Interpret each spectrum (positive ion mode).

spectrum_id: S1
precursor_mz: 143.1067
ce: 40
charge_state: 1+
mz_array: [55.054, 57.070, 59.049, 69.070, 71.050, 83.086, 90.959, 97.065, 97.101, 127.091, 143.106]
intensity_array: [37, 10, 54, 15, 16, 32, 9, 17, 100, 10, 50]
Ion C8H15O2+, likely [M+H]+ of C8H14O2; structure open. Confidence 0.71. Retention time: 11.1 min.
Peak formulas, by exact mass: 143.106 = precursor; 97.101 = C7H13+; 97.065 = C6H9O+; 83.086 = C6H11+; 71.050 = C4H7O+; 69.070 = C5H9+; 59.049 = C3H7O+; 57.070 = C4H9+; 55.054 = C4H7+

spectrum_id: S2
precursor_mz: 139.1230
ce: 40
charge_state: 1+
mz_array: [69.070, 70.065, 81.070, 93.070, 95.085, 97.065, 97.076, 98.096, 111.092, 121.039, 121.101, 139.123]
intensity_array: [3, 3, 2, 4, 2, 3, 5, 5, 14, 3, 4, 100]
Ion formula C8H15N2+; adduct and structure open. Confidence 1.00. Retention time: 11.1 min.
Peak formulas, by exact mass: 139.123 = precursor; 111.092 = C6H11N2+; 98.096 = C6H12N+; 97.076 = C5H9N2+; 95.085 = C7H11+; 93.070 = C7H9+; 81.070 = C6H9+; 70.065 = C4H8N+; 69.070 = C5H9+

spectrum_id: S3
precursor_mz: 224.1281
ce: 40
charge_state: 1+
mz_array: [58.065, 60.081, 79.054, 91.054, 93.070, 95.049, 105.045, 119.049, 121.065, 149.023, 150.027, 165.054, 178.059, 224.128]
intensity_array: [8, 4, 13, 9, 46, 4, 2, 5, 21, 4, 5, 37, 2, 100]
Ion formula C12H18NO3+; adduct and structure open. Confidence 1.00. Retention time: 11.4 min.
Possible structures for C12H18NO3 [M]+ (probability): tyrosine betaine, C[N+](C)(C)C(Cc1ccc(O)cc1)C(=O)O (0.10); C[N+](C)(C)CC(OC(=O)O)c1ccccc1 (in silico) (0.05); other (0.85)
Peak formulas, by exact mass: 224.128 = precursor; 165.054 = C9H9O3+; 121.065 = C8H9O+; 119.049 = C8H7O+; 95.049 = C6H7O+; 93.070 = C7H9+; 91.054 = C7H7+; 79.054 = C6H7+; 60.081 = C3H10N+; 58.065 = C3H8N+

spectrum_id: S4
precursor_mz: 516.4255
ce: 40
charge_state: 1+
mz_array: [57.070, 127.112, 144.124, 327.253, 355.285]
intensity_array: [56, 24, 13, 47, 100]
Ion formula C29H58NO6+; adduct and structure open. Confidence 1.00. Retention time: 11.2 min.
Peak formulas, by exact mass: 355.285 = C21H39O4+; 327.253 = C19H35O4+; 127.112 = C8H15O+; 57.070 = C4H9+

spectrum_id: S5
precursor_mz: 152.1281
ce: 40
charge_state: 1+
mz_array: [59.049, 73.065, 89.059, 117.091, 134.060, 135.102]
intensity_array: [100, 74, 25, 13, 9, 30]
Ion C6H18NO3+, likely [M+NH4]+ of C6H14O3; structure open. Class: Organooxygen compounds. Confidence 0.96. Retention time: 11.1 min.
Peak formulas, by exact mass: 135.102 = C6H15O3+; 117.091 = C6H13O2+; 89.059 = C4H9O2+; 73.065 = C4H9O+; 59.049 = C3H7O+

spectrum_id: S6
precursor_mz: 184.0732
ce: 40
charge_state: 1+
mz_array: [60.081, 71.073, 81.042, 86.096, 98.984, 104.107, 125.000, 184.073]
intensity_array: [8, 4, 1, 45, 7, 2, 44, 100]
Ion formula C5H15NO4P+; adduct and structure open. Confidence 1.00. Retention time: 11.2 min.
Peak formulas, by exact mass: 184.073 = precursor; 125.000 = C2H6O4P+; 104.107 = C5H14NO+; 98.984 = H4O4P+; 86.096 = C5H12N+; 60.081 = C3H10N+

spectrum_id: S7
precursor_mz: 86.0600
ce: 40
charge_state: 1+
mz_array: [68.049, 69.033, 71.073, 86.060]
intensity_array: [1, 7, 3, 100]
Ion C4H8NO+, likely [M+H]+ of C4H7NO; structure open. Confidence 0.92. Retention time: 11.4 min.
Peak formulas, by exact mass: 86.060 = precursor; 69.033 = C4H5O+; 68.049 = C4H6N+

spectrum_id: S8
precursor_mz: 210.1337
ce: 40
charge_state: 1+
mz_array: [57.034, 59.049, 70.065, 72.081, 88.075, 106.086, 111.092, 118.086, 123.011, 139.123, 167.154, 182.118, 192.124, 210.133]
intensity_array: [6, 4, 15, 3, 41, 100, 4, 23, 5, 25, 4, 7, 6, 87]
Ion formula C8H20NO5+; adduct and structure open. Class: Organonitrogen compounds. Confidence 1.00. Retention time: 11.1 min.
Peak formulas, by exact mass: 210.133 = precursor; 192.124 = C8H18NO4+; 118.086 = C5H12NO2+; 106.086 = C4H12NO2+; 88.075 = C4H10NO+; 70.065 = C4H8N+; 57.034 = C3H5O+

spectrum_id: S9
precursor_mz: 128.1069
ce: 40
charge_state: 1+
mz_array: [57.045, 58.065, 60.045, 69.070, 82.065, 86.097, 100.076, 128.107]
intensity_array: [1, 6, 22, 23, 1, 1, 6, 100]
Ion formula C7H14NO+; adduct and structure open. Confidence 1.00. Retention time: 11.1 min.
Peak formulas, by exact mass: 128.107 = precursor; 100.076 = C5H10NO+; 86.097 = C5H12N+; 82.065 = C5H8N+; 69.070 = C5H9+; 60.045 = C2H6NO+; 58.065 = C3H8N+

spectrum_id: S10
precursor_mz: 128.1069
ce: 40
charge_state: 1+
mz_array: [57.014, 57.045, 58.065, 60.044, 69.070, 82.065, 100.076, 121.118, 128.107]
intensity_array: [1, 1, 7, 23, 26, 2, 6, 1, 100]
Ion formula C7H14NO+; adduct and structure open. Confidence 1.00. Retention time: 11.3 min.
Peak formulas, by exact mass: 128.107 = precursor; 100.076 = C5H10NO+; 82.065 = C5H8N+; 69.070 = C5H9+; 60.044 = C2H6NO+; 58.065 = C3H8N+

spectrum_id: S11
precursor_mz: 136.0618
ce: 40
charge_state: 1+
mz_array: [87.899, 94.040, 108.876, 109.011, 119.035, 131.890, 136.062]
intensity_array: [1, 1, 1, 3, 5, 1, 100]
Ion formula C5H6N5+; adduct and structure open. Confidence 1.00. Retention time: 11.4 min.
Peak formulas, by exact mass: 136.062 = precursor; 119.035 = C5H3N4+; 94.040 = C4H4N3+

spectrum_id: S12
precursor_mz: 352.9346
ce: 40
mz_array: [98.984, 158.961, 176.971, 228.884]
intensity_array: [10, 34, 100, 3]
No annotation. Retention time: 11.1 min.

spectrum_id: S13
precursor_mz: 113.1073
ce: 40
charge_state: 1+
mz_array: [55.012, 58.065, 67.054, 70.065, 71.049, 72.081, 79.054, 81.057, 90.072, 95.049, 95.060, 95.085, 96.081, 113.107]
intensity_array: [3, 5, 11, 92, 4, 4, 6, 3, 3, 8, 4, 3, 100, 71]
Ion formula C6H13N2+; adduct and structure open. Confidence 1.00. Retention time: 11.4 min.
Peak formulas, by exact mass: 113.107 = precursor; 96.081 = C6H10N+; 70.065 = C4H8N+; 67.054 = C5H7+; 58.065 = C3H8N+

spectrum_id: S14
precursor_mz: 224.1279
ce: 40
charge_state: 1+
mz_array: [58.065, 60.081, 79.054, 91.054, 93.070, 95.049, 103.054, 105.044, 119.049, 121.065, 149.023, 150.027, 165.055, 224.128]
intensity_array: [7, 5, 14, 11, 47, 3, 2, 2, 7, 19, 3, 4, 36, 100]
Ion formula C12H18NO3+; adduct and structure open. Confidence 1.00. Retention time: 11.2 min.
Possible structures for C12H18NO3 [M]+ (probability): tyrosine betaine, C[N+](C)(C)C(Cc1ccc(O)cc1)C(=O)O (0.10); C[N+](C)(C)CC(OC(=O)O)c1ccccc1 (in silico) (0.05); other (0.85)
Peak formulas, by exact mass: 224.128 = precursor; 165.055 = C9H9O3+; 121.065 = C8H9O+; 119.049 = C8H7O+; 103.054 = C8H7+; 95.049 = C6H7O+; 93.070 = C7H9+; 91.054 = C7H7+; 79.054 = C6H7+; 60.081 = C3H10N+; 58.065 = C3H8N+

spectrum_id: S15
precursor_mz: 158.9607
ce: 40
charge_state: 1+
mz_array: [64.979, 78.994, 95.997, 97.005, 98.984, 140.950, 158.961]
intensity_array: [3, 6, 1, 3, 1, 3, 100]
Ion formula CH5O5P2+; adduct and structure open. Confidence 0.94. Retention time: 11.3 min.
Possible structures (probability): Medronic acid, O=P(O)(O)CP(=O)(O)O as [M+H-H2O]+ (0.30); O=P1(O)CP(=O)(O)O1 as [M+H]+ (0.13); O=P(=O)CP(=O)(O)O as [M+H]+ (0.08); CP1(=O)OP(=O)(O)O1 as [M+H]+ (0.04); other (0.45)
Peak formulas, by exact mass: 158.961 = precursor; 140.950 = CH3O4P2+

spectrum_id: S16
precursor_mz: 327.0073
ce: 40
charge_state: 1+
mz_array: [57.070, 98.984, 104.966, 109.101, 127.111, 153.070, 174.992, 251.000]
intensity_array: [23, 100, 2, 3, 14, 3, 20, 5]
Ion formula C9H19Cl3O4P+; adduct and structure open. Confidence 0.98. Retention time: 11.2 min.
Possible structures for C9H18Cl3O4P [M+H]+ (probability): Tris(1-chloro-2-propyl)phosphate, CC(CCl)OP(=O)(OC(C)CCl)OC(C)CCl (0.28); bis(1-chloropropan-2-yl) 2-chloropropyl phosphate, CC(Cl)COP(=O)(OC(C)CCl)OC(C)CCl (0.05); Tris(2-chloropropyl) phosphate, CC(Cl)COP(=O)(OCC(C)Cl)OCC(C)Cl (0.04); other (0.63)
Peak formulas, by exact mass: 127.111 = C8H15O+; 57.070 = C4H9+

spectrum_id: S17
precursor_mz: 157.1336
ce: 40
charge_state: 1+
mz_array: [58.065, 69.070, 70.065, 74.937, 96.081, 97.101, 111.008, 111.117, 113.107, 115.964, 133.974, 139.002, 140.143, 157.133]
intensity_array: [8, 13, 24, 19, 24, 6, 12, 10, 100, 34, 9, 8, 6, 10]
Ion formula C8H17N2O+; adduct and structure open. Confidence 0.95. Retention time: 11.4 min.
Peak formulas, by exact mass: 157.133 = precursor; 113.107 = C6H13N2+; 97.101 = C7H13+; 96.081 = C6H10N+; 70.065 = C4H8N+; 69.070 = C5H9+; 58.065 = C3H8N+

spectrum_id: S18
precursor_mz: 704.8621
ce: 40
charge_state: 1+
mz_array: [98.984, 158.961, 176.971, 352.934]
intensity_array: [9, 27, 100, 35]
Unassigned. Retention time: 11.3 min.

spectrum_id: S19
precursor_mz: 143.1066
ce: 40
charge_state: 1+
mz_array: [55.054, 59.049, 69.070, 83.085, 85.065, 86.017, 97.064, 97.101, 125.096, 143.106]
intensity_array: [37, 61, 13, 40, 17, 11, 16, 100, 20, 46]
Ion C8H15O2+, likely [M+H]+ of C8H14O2; structure open. Confidence 0.72. Retention time: 11.3 min.
Peak formulas, by exact mass: 143.106 = precursor; 125.096 = C8H13O+; 97.101 = C7H13+; 97.064 = C6H9O+; 85.065 = C5H9O+; 83.085 = C6H11+; 69.070 = C5H9+; 59.049 = C3H7O+; 55.054 = C4H7+

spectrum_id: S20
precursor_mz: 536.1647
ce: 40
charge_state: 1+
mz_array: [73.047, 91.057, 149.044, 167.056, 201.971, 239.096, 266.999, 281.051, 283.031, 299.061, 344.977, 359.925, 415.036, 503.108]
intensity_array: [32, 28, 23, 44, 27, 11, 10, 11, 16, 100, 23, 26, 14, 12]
Not annotated. Retention time: 11.3 min.

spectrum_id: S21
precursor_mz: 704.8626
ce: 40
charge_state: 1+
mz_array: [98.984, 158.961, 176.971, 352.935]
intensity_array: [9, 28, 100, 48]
Unassigned. Retention time: 11.1 min.

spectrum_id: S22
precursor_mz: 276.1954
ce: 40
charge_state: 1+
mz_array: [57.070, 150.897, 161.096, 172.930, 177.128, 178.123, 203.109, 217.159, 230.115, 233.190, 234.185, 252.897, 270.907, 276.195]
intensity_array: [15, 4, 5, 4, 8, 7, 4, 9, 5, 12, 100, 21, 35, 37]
Ion formula C17H26NO2+; adduct and structure open. Confidence 0.94. Retention time: 11.3 min.
Peak formulas, by exact mass: 276.195 = precursor; 234.185 = C15H24NO+; 233.190 = C16H25O+; 217.159 = C15H21O+; 178.123 = C11H16NO+; 177.128 = C12H17O+; 161.096 = C11H13O+; 57.070 = C4H9+

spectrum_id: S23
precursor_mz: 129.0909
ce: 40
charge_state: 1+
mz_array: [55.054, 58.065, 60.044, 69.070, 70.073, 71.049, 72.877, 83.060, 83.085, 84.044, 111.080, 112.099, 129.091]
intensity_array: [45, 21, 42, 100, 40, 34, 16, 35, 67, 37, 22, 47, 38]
Ion C7H13O2+, likely [M+H]+ of C7H12O2; structure open. Confidence 0.99. Retention time: 11.2 min.
Peak formulas, by exact mass: 129.091 = precursor; 111.080 = C7H11O+; 83.085 = C6H11+; 71.049 = C4H7O+; 69.070 = C5H9+; 55.054 = C4H7+

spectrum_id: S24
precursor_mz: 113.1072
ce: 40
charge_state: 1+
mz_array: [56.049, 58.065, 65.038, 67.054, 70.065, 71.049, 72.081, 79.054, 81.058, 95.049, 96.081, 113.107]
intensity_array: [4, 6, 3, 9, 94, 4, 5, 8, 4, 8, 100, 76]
Ion formula C6H13N2+; adduct and structure open. Confidence 1.00. Retention time: 11.2 min.
Peak formulas, by exact mass: 113.107 = precursor; 96.081 = C6H10N+; 72.081 = C4H10N+; 70.065 = C4H8N+; 67.054 = C5H7+; 58.065 = C3H8N+; 56.049 = C3H6N+

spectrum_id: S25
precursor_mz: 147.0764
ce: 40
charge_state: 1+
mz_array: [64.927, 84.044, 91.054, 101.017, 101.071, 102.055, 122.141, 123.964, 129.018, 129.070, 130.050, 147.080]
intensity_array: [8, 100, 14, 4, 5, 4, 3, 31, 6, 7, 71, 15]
Glutamine, C5H10N2O3, [M+H]+, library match (level 2). SMILES NC(=O)CCC(N)C(=O)O. Retention time: 11.3 min.
Peak formulas, by exact mass: 130.050 = C5H8NO3+; 102.055 = C4H8NO2+; 101.071 = C4H9N2O+; 84.044 = C4H6NO+

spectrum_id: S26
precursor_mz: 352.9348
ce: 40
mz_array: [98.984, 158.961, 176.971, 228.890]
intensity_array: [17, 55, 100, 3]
Unassigned. Retention time: 11.3 min.

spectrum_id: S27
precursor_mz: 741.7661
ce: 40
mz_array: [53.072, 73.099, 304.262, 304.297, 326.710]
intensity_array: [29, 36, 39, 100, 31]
Unassigned. Retention time: 11.4 min.

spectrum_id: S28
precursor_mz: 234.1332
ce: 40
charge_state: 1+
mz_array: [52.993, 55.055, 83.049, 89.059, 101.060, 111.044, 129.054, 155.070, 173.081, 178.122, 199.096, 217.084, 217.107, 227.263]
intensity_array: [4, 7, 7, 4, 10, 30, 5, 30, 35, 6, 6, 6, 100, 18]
Ion formula C10H20NO5+; adduct and structure open. Confidence 1.00. Retention time: 11.2 min.
Peak formulas, by exact mass: 217.107 = C10H17O5+; 199.096 = C10H15O4+; 173.081 = C8H13O4+; 155.070 = C8H11O3+; 129.054 = C6H9O3+; 111.044 = C6H7O2+; 101.060 = C5H9O2+; 89.059 = C4H9O2+; 83.049 = C5H7O+; 55.055 = C4H7+

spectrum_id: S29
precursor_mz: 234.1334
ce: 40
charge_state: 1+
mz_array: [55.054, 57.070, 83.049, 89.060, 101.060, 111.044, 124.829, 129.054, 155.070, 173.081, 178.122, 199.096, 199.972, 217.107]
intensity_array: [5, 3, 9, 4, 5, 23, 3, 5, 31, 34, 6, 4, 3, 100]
Ion formula C10H20NO5+; adduct and structure open. Confidence 1.00. Retention time: 11.4 min.
Peak formulas, by exact mass: 217.107 = C10H17O5+; 199.096 = C10H15O4+; 173.081 = C8H13O4+; 155.070 = C8H11O3+; 129.054 = C6H9O3+; 111.044 = C6H7O2+; 101.060 = C5H9O2+; 89.060 = C4H9O2+; 83.049 = C5H7O+; 55.054 = C4H7+

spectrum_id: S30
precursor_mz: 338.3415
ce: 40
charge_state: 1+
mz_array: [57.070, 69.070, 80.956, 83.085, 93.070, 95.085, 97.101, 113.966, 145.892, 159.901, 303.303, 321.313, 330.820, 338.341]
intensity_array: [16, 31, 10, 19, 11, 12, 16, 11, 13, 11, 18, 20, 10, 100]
Ion formula C22H44NO+; adduct and structure open. Confidence 1.00. Retention time: 11.3 min.
Peak formulas, by exact mass: 338.341 = precursor; 303.303 = C22H39+; 97.101 = C7H13+; 95.085 = C7H11+; 93.070 = C7H9+; 83.085 = C6H11+; 69.070 = C5H9+; 57.070 = C4H9+

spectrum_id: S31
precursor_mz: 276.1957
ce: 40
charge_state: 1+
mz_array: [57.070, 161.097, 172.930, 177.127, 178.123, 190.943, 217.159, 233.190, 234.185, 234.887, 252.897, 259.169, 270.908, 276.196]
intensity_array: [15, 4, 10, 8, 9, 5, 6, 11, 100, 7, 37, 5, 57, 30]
Ion formula C17H26NO2+; adduct and structure open. Confidence 0.93. Retention time: 11.1 min.
Possible structures for C17H25NO2 [M+H]+ (probability): CC(C)(C)c1cc(C2CC(=O)N2)cc(C(C)(C)C)c1O (in silico) (0.10); 3-(3,5-ditert-butyl-2-hydroxyphenyl)prop-2-enamide, CC(C)(C)c1cc(C=CC(N)=O)c(O)c(C(C)(C)C)c1 (0.03); other (0.87)
Peak formulas, by exact mass: 276.196 = precursor; 259.169 = C17H23O2+; 234.185 = C15H24NO+; 233.190 = C16H25O+; 217.159 = C15H21O+; 178.123 = C11H16NO+; 177.127 = C12H17O+; 57.070 = C4H9+

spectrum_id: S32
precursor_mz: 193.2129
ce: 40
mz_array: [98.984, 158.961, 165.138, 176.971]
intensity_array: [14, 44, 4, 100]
No confident match or formula. Retention time: 11.1 min.

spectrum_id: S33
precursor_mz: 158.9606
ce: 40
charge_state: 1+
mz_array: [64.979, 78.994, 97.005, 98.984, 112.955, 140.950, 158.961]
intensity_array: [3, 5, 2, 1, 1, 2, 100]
Ion formula CH5O5P2+; adduct and structure open. Class: Organic phosphonic acids and derivatives. Confidence 0.94. Retention time: 11.1 min.
Possible structures (probability): Medronic acid, O=P(O)(O)CP(=O)(O)O as [M+H-H2O]+ (0.30); O=P1(O)CP(=O)(O)O1 as [M+H]+ (0.13); O=P(=O)CP(=O)(O)O as [M+H]+ (0.08); CP1(=O)OP(=O)(O)O1 as [M+H]+ (0.04); other (0.45)
Peak formulas, by exact mass: 158.961 = precursor; 140.950 = CH3O4P2+; 112.955 = H3O3P2+

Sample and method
Mass spectrometer: Thermo Q Exactive HF-X Orbitrap
Study design: Untargeted metabolomics of mouse cortex and hippocampus compares normal daily sleep, rebound sleep after gentle sleep deprivation, and sickness sleep after LPS injection. All samples were collected at the same time of day to remove circadian effects.
Sample metadata: run type: pooled QC; method: data-dependent MS/MS, positive mode; material: Brain; chromatography: HILIC; SeQuant ZIC- pHILIC (150 x 2.1mm,5um)
Study: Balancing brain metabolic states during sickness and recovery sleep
